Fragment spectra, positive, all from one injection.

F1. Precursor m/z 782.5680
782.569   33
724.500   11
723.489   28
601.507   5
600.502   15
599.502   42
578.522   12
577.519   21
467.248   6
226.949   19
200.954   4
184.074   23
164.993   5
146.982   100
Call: Lipid PC 34:1 (C42H82NO8P, [M+Na]+); chains and positions are not fixed. Estimated probability 0.92. RT 733 s.
Annotated peaks: 146.982 C2H5NaO4P+; 164.993 C2H7NaO5P+; 723.489 C39H73NaO8P+ (loss of C3H9N); 782.569 precursor

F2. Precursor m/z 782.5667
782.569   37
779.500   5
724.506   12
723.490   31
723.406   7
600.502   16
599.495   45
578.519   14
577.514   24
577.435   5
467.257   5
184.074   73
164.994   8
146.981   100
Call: C42H82NNaO8P+; most likely C42H82NO8P as [M+Na]+. No structure assigned. Class: Glycerophospholipids. Estimated probability 0.94. RT 539 s.
Annotated peaks: 146.981 C2H5NaO4P+; 577.435 C33H63NaO4P+; 723.490 C39H73NaO8P+ (loss of C3H9N); 782.569 precursor

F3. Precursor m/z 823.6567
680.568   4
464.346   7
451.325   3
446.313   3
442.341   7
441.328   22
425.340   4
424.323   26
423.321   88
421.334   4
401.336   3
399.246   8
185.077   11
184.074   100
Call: No confident match or formula. RT 481 s.

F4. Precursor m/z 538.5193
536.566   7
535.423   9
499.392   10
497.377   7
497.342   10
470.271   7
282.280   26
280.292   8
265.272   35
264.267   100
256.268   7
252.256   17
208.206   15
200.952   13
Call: Fragments are those of a ceramide. Mass fits Cer 18:1;O2/16:0, C34H67NO3, as [M+H]+. Double-bond positions are not determined. RT 565 s.
Annotated peaks: 208.206 C14H26N+; 264.267 C18H34N+; 282.280 C18H36NO+

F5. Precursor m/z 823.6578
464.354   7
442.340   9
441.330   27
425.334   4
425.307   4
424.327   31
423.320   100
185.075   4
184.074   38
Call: Level 4: C54H88NaO4+. RT 479 s.
Annotated peaks: 184.074 C9H12O4+•; 423.320 C27H44NaO2+

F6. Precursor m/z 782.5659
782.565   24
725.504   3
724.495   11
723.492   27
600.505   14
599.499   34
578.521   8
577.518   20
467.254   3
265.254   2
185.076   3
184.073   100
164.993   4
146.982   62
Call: The ion is C42H82NNaO8P+. Class: Glycerophospholipids. Estimated probability 0.97. RT 454 s.
Annotated peaks: 146.982 C2H5NaO4P+; 164.993 C2H7NaO5P+; 723.492 C39H73NaO8P+ (loss of C3H9N); 782.565 precursor

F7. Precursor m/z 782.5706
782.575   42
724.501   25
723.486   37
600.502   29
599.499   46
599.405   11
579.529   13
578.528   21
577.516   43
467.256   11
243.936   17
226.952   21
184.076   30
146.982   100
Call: C42H82NNaO8P+; most likely C42H82NO8P as [M+Na]+. No structure assigned. Class: Glycerophospholipids. Estimated probability 0.91. RT 728 s.
Annotated peaks: 146.982 C2H5NaO4P+; 184.076 C12H10NO+; 467.256 C23H41NaO6P+; 782.575 precursor

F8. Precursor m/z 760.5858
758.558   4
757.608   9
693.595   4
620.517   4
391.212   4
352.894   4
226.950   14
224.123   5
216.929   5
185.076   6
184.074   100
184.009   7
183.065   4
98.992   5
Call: Lipid: PC 34:1 (C42H82NO8P, [M+H]+). RT 650 s.
Annotated peaks: 183.065 C9H11O4+; 184.074 C5H15NO4P+

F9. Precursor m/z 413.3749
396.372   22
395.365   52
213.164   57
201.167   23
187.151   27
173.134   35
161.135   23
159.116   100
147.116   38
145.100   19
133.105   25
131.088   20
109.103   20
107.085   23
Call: The ion is C29H49O+. Estimated probability 0.99. RT 461 s.
Annotated peaks: 107.085 C8H11+; 145.100 C11H13+; 147.116 C11H15+; 159.116 C12H15+; 173.134 C13H17+; 213.164 C16H21+; 395.365 C29H47+ (loss of H2O); 396.372 C29H48+•

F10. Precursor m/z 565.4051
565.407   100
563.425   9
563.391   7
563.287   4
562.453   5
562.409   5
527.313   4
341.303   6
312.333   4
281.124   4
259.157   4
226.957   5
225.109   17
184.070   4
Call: Not annotated. RT 517 s.

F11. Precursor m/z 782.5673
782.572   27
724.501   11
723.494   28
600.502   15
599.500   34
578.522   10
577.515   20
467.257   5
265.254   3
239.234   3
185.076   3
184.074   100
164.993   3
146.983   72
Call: The ion is C42H82NNaO8P+. Class: Glycerophospholipids. Estimated probability 0.97. RT 508 s.
Annotated peaks: 146.983 C2H5NaO4P+; 723.494 C39H73NaO8P+ (loss of C3H9N); 782.572 precursor

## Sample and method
Source given for the study: animalia
Acquired on: maXis
Preparation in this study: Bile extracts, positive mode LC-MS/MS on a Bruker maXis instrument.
Method: positive mode LC-MS/MS, maXis
Material: bile
Project: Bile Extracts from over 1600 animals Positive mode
Tags: Bile Acids, Animals, Bile Salts
